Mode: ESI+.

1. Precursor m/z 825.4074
144.0808 / 8 C10H10N+
222.1104 / 4
239.0719 / 4
341.1850 / 20 C20H25N2O3+
496.2574 / 7
556.2805 / 54 C33H38N3O5+
765.3834 / 34 C44H53N4O8+ (C2H4O2 lost)
825.4041 / 100 C46H57N4O10+ (precursor)
Call: Level 3: C46H56N4O10 | [M+H]+ | CCC(=O)CC1CN(C=O)CCc2c([nH]c3ccccc23)C(C(=O)OC)(c2cc3c(cc2OC)N(C)C2C(O)(C(=O)OC)C(OC(C)=O)C4(CC)C=CCN5CCC32C54)C1 or isomer. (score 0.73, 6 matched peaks). RT = 6.2 min

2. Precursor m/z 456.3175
59.0499 / 49 C3H7O+
103.0756 / 13 C5H11O2+
117.0911 / 7 C6H13O2+
131.0704 / 100 C6H11O3+
189.1123 / 5 C9H17O4+
336.7240 / 5
336.7650 / 6
Call: Likely formula C21H42O9 ([M+NH4]+, ion C21H46NO9+). RT = 6.3 min.
Structure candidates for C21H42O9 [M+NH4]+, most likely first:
CC(O)COC(C)COC(C)COC(C)COC(C)COC(C)COC(C)C(=O)O (in silico): 15%
CC(O)COC(C)COC(C)COC(C)COC(C)COC(C)COCCC(=O)O: 5%
none of these: 80%

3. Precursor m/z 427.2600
81.9390 / 2
128.8822 / 3
144.0813 / 4 C10H10N+
155.9578 / 2
252.1019 / 15 C16H14NO2+ (C9H21NO2 lost)
281.1279 / 5 C17H17N2O2+ (C8H18O2 lost)
284.1852 / 3 C15H26NO4+ (C10H9N lost)
292.1339 / 3
293.1629 / 4
321.0584 / 2
324.1595 / 47 C20H22NO3+ (C5H13NO lost)
325.1910 / 4 C20H25N2O2+ (C5H10O2 lost)
335.1754 / 5
353.1856 / 51 C21H25N2O3+ (C4H10O lost)
398.2324 / 9 C24H32NO4+ (CH3N lost)
409.2485 / 10 C25H33N2O3+ (H2O lost)
427.2588 / 100 C25H35N2O4+ (precursor)
Call: Likely formula C25H34N2O4 ([M+H]+, ion C25H35N2O4+). RT = 6.3 min

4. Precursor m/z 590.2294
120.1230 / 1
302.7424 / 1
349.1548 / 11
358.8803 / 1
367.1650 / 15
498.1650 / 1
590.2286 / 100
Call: Unknown. RT = 6.3 min

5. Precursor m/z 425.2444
59.0499 / 2 C3H7O+
98.0969 / 1 C6H12N+
117.0914 / 2 C6H13O2+
144.1017 / 7 C7H14NO2+
170.1176 / 8 C9H16NO2+
172.1333 / 3 C9H18NO2+
234.1279 / 3 C17H16N+ (C8H17NO4 lost)
236.1060 / 5 C16H14NO+ (C9H19NO3 lost)
248.1073 / 3 C17H14NO+ (C8H19NO3 lost)
262.1224 / 2 C18H16NO+ (C7H17NO3 lost)
263.1530 / 2
266.1173 / 7 C17H16NO2+ (C8H17NO2 lost)
291.1489 / 13 C19H19N2O+ (C6H14O3 lost)
294.1483 / 3 C19H20NO2+ (C6H13NO2 lost)
296.1642 / 3 C19H22NO2+ (C6H11NO2 lost)
314.1385 / 9 C18H20NO4+ (C7H13N lost)
319.1444 / 8
323.1743 / 4 C20H23N2O2+ (C5H10O2 lost)
336.7252 / 2
336.7657 / 2
337.1552 / 5 C20H21N2O3+ (C5H12O lost)
351.1687 / 2
365.2213 / 9 C23H29N2O2+ (C2H4O2 lost)
369.1804 / 3 C21H25N2O4+ (C4H8 lost)
393.2171 / 37 C24H29N2O3+ (CH4O lost)
411.2285 / 6 C24H31N2O4+ (CH2 lost)
425.2432 / 100 C25H33N2O4+ (precursor)
Call: Likely formula C25H32N2O4 ([M+H]+, ion C25H33N2O4+). RT = 6.3 min

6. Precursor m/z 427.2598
252.1021 / 37 C16H14NO2+ (C9H21NO2 lost)
254.1176 / 5 C16H16NO2+ (C9H19NO2 lost)
281.1278 / 7 C17H17N2O2+ (C8H18O2 lost)
292.1340 / 10
324.1591 / 100 C20H22NO3+ (C5H13NO lost)
324.1967 / 5 C21H26NO2+ (C4H9NO2 lost)
353.1866 / 35 C21H25N2O3+ (C4H10O lost)
395.2227 / 7
398.2336 / 14 C24H32NO4+ (CH3N lost)
409.2485 / 9 C25H33N2O3+ (H2O lost)
427.2574 / 77 C25H35N2O4+ (precursor)
Call: Likely formula C25H34N2O4 ([M+H]+, ion C25H35N2O4+). RT = 6.3 min

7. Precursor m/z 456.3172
59.0499 / 37 C3H7O+
103.0758 / 14 C5H11O2+
117.0912 / 9 C6H13O2+
131.0704 / 100 C6H11O3+
189.1122 / 5 C9H17O4+
Call: Likely formula C21H42O9 ([M+NH4]+, ion C21H46NO9+). Class: Organooxygen compounds. RT = 6.3 min.
Structure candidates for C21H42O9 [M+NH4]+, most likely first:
CC(O)COC(C)COC(C)COC(C)COC(C)COC(C)COC(C)C(=O)O (in silico): 15%
CC(O)COC(C)COC(C)COC(C)COC(C)COC(C)COCCC(=O)O: 5%
none of these: 80%

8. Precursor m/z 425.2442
59.0498 / 3 C3H7O+
88.0399 / 4 C3H6NO2+
98.0967 / 3 C6H12N+
144.1020 / 11 C7H14NO2+
170.1175 / 15 C9H16NO2+
172.1328 / 3 C9H18NO2+
208.1122 / 3 C15H14N+
212.0705 / 3 C13H10NO2+
234.1278 / 4 C17H16N+ (C8H17NO4 lost)
236.1070 / 13 C16H14NO+ (C9H19NO3 lost)
248.1068 / 8 C17H14NO+ (C8H19NO3 lost)
262.1228 / 7 C18H16NO+ (C7H17NO3 lost)
263.1540 / 3 C18H19N2+ (C7H14O4 lost)
266.1175 / 13 C17H16NO2+ (C8H17NO2 lost)
291.1489 / 23 C19H19N2O+ (C6H14O3 lost)
292.1330 / 3 C19H18NO2+ (C6H15NO2 lost)
294.1483 / 4 C19H20NO2+ (C6H13NO2 lost)
296.1636 / 4 C19H22NO2+ (C6H11NO2 lost)
309.1587 / 2 C19H21N2O2+ (C6H12O2 lost)
314.1379 / 13 C18H20NO4+ (C7H13N lost)
319.1439 / 15
322.1798 / 3 C21H24NO2+ (C4H9NO2 lost)
323.1758 / 6 C20H23N2O2+ (C5H10O2 lost)
337.1547 / 8 C20H21N2O3+ (C5H12O lost)
365.2224 / 15 C23H29N2O2+ (C2H4O2 lost)
369.1814 / 4 C21H25N2O4+ (C4H8 lost)
393.2169 / 56 C24H29N2O3+ (CH4O lost)
411.2276 / 8 C24H31N2O4+ (CH2 lost)
425.2431 / 100 C25H33N2O4+ (precursor)
Call: Likely formula C25H32N2O4 ([M+H]+, ion C25H33N2O4+). RT = 6.3 min

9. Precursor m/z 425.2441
59.0500 / 9 C3H7O+
82.0689 / 2
88.0396 / 3 C3H6NO2+
112.0805 / 3
117.0914 / 5 C6H13O2+
119.9288 / 2
144.1019 / 9 C7H14NO2+
170.1177 / 14 C9H16NO2+
208.1114 / 3 C15H14N+
234.1270 / 5 C17H16N+ (C8H17NO4 lost)
236.1063 / 6 C16H14NO+ (C9H19NO3 lost)
248.1073 / 7 C17H14NO+ (C8H19NO3 lost)
262.1235 / 6 C18H16NO+ (C7H17NO3 lost)
266.1173 / 13 C17H16NO2+ (C8H17NO2 lost)
291.1490 / 21 C19H19N2O+ (C6H14O3 lost)
294.1485 / 5 C19H20NO2+ (C6H13NO2 lost)
296.1645 / 8 C19H22NO2+ (C6H11NO2 lost)
314.1375 / 14 C18H20NO4+ (C7H13N lost)
319.1435 / 11
323.1751 / 6 C20H23N2O2+ (C5H10O2 lost)
337.1546 / 4 C20H21N2O3+ (C5H12O lost)
351.1694 / 3 C21H23N2O3+ (C4H10O lost)
365.2224 / 12 C23H29N2O2+ (C2H4O2 lost)
369.1784 / 4
393.2170 / 48 C24H29N2O3+ (CH4O lost)
411.2287 / 6 C24H31N2O4+ (CH2 lost)
425.2431 / 100 C25H33N2O4+ (precursor)
Call: Likely formula C25H32N2O4 ([M+H]+, ion C25H33N2O4+). RT = 6.3 min

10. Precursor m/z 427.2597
252.1016 / 25 C16H14NO2+ (C9H21NO2 lost)
292.1331 / 4
324.1592 / 100 C20H22NO3+ (C5H13NO lost)
353.1857 / 8 C21H25N2O3+ (C4H10O lost)
398.2323 / 11 C24H32NO4+ (CH3N lost)
Call: Likely formula C25H34N2O4 ([M+H]+, ion C25H35N2O4+). RT = 6.4 min

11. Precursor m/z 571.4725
55.0550 / 18 C4H7+
57.0706 / 15 C4H9+
67.0548 / 22 C5H7+
69.0705 / 28 C5H9+
71.0862 / 14 C5H11+
76.9421 / 4
79.0550 / 17 C6H7+
81.0705 / 24 C6H9+
83.0861 / 37 C6H11+
85.1018 / 4 C6H13+
91.0546 / 12 C7H7+
93.0703 / 29 C7H9+
95.0860 / 22 C7H11+
96.1028 / 5
97.1015 / 36 C7H13+
105.0703 / 6 C8H9+
107.0858 / 18 C8H11+
109.1017 / 12 C8H13+
111.1171 / 15 C8H15+
119.0859 / 14 C9H11+
121.1014 / 20 C9H13+
121.8717 / 5
131.0853 / 5 C10H11+
135.1170 / 12 C10H15+
144.8941 / 5
149.1329 / 9 C11H17+
159.1163 / 7 C12H15+
163.1472 / 5
173.1335 / 5 C13H17+
223.8439 / 5
229.7937 / 6
261.2199 / 6
312.0400 / 6
373.0056 / 6
571.4709 / 100 C37H63O4+ (precursor)
Call: The ion is C37H63O4+. Class: Glycerolipids. RT = 6.5 min

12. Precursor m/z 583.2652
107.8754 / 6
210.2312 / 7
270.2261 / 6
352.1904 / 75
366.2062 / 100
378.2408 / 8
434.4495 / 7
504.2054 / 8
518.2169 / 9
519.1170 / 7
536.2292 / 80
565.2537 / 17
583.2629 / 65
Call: No annotation. RT = 6.5 min

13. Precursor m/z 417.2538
110.0966 / 6 C7H12N+
276.1385 / 5 C19H18NO+ (C8H15NO lost)
357.2322 / 59 C25H29N2+ (C2H4O2 lost)
385.2271 / 100 C26H29N2O+ (CH4O lost)
417.2533 / 41 C27H33N2O2+ (precursor)
Call: Ion formula probably C27H33N2O2+. RT = 6.5 min

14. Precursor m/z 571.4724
50.0470 / 4
55.0550 / 21 C4H7+
57.0706 / 14 C4H9+
67.0549 / 14 C5H7+
69.0705 / 36 C5H9+
71.0863 / 8 C5H11+
79.0548 / 13 C6H7+
81.0704 / 30 C6H9+
83.0861 / 43 C6H11+
91.0548 / 8 C7H7+
93.0704 / 19 C7H9+
95.0860 / 27 C7H11+
95.0915 / 4
97.1016 / 41 C7H13+
105.0702 / 9 C8H9+
107.0858 / 15 C8H11+
109.1013 / 7 C8H13+
111.1173 / 11 C8H15+
119.0859 / 7 C9H11+
121.1013 / 20 C9H13+
123.1165 / 5 C9H15+
131.0855 / 7 C10H11+
133.1013 / 12 C10H13+
135.1166 / 11 C10H15+
145.1001 / 7
159.1163 / 5 C12H15+
173.1334 / 8 C13H17+
261.2209 / 9 C18H29O+
289.2033 / 6
324.0040 / 5
571.4722 / 100 C37H63O4+ (precursor)
Call: The ion is C37H63O4+. Class: Glycerolipids. RT = 6.6 min

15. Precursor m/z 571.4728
55.0550 / 14 C4H7+
57.0707 / 14 C4H9+
57.9406 / 4
67.0550 / 15 C5H7+
69.0706 / 30 C5H9+
71.0862 / 13 C5H11+
79.0550 / 15 C6H7+
81.0705 / 21 C6H9+
82.9474 / 4
83.0862 / 40 C6H11+
85.1018 / 7 C6H13+
91.0549 / 6 C7H7+
93.0704 / 20 C7H9+
95.0808 / 6
95.0859 / 25 C7H11+
97.1016 / 47 C7H13+
105.0700 / 8 C8H9+
107.0859 / 13 C8H11+
109.1014 / 10 C8H13+
111.1171 / 15 C8H15+
119.0857 / 6 C9H11+
121.1013 / 28 C9H13+
133.1018 / 9 C10H13+
135.1164 / 11 C10H15+
149.1324 / 8 C11H17+
155.9111 / 5
159.1181 / 6
261.2226 / 5 C18H29O+
571.4720 / 100 C37H63O4+ (precursor)
Call: The ion is C37H63O4+. RT = 6.6 min

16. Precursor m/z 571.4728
55.0551 / 16 C4H7+
57.0706 / 12 C4H9+
67.0549 / 17 C5H7+
69.0707 / 28 C5H9+
71.0863 / 12 C5H11+
79.0548 / 18 C6H7+
81.0703 / 22 C6H9+
83.0861 / 37 C6H11+
85.1013 / 4 C6H13+
93.0704 / 21 C7H9+
95.0861 / 17 C7H11+
97.1015 / 40 C7H13+
107.0857 / 17 C8H11+
109.1013 / 7 C8H13+
111.1170 / 11 C8H15+
119.0855 / 9 C9H11+
121.1016 / 21 C9H13+
131.0858 / 7 C10H11+
133.1015 / 10 C10H13+
135.1169 / 18 C10H15+
145.1018 / 5 C11H13+
147.1170 / 7 C11H15+
149.1316 / 6 C11H17+
571.4716 / 100 C37H63O4+ (precursor)
Call: The ion is C37H63O4+. Class: Glycerolipids. RT = 6.6 min

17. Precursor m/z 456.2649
144.0812 / 6 C10H10N+
170.0964 / 15 C12H12N+
218.1175 / 5 C13H16NO2+
222.1270 / 6 C16H16N+
249.1388 / 10 C17H17N2+
251.1543 / 100 C17H19N2+
270.1485 / 9 C17H20NO2+ (C12H14N2 lost)
272.1642 / 10 C17H22NO2+ (C12H12N2 lost)
303.1494 / 5 C20H19N2O+ (C9H15NO lost)
305.1662 / 4 C20H21N2O+ (C9H13NO lost)
335.1748 / 23 C21H23N2O2+ (C8H11N lost)
424.2383 / 11 C28H30N3O+ (CH4O lost)
456.2639 / 50 C29H34N3O2+ (precursor)
Call: The ion is C29H34N3O2+. RT = 6.6 min

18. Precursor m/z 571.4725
55.0550 / 21 C4H7+
57.0707 / 12 C4H9+
67.0549 / 13 C5H7+
69.0706 / 30 C5H9+
71.0862 / 10 C5H11+
79.0548 / 7 C6H7+
81.0705 / 27 C6H9+
83.0860 / 36 C6H11+
85.1013 / 6 C6H13+
91.0546 / 8 C7H7+
93.0703 / 21 C7H9+
95.0862 / 21 C7H11+
97.1015 / 38 C7H13+
107.0860 / 17 C8H11+
109.1015 / 10 C8H13+
110.9831 / 4
111.1172 / 15 C8H15+
119.0856 / 7 C9H11+
121.1014 / 18 C9H13+
125.1328 / 6 C9H17+
131.0856 / 5 C10H11+
133.1015 / 10 C10H13+
135.1177 / 11 C10H15+
145.1017 / 6 C11H13+
149.1326 / 9 C11H17+
150.9882 / 5
200.9622 / 4
261.2222 / 7 C18H29O+
332.3785 / 5
413.8519 / 5
525.1722 / 5
571.4716 / 100 C37H63O4+ (precursor)
Call: The ion is C37H63O4+. RT = 6.6 min

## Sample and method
Organism or sample type: Catharanthus
Instrument: Orbitrap Fusion
Study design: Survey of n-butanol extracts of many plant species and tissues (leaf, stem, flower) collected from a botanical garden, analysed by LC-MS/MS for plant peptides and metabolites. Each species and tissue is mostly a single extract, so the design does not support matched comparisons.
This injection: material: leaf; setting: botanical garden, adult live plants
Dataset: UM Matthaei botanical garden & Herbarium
Tags: Plant peptides
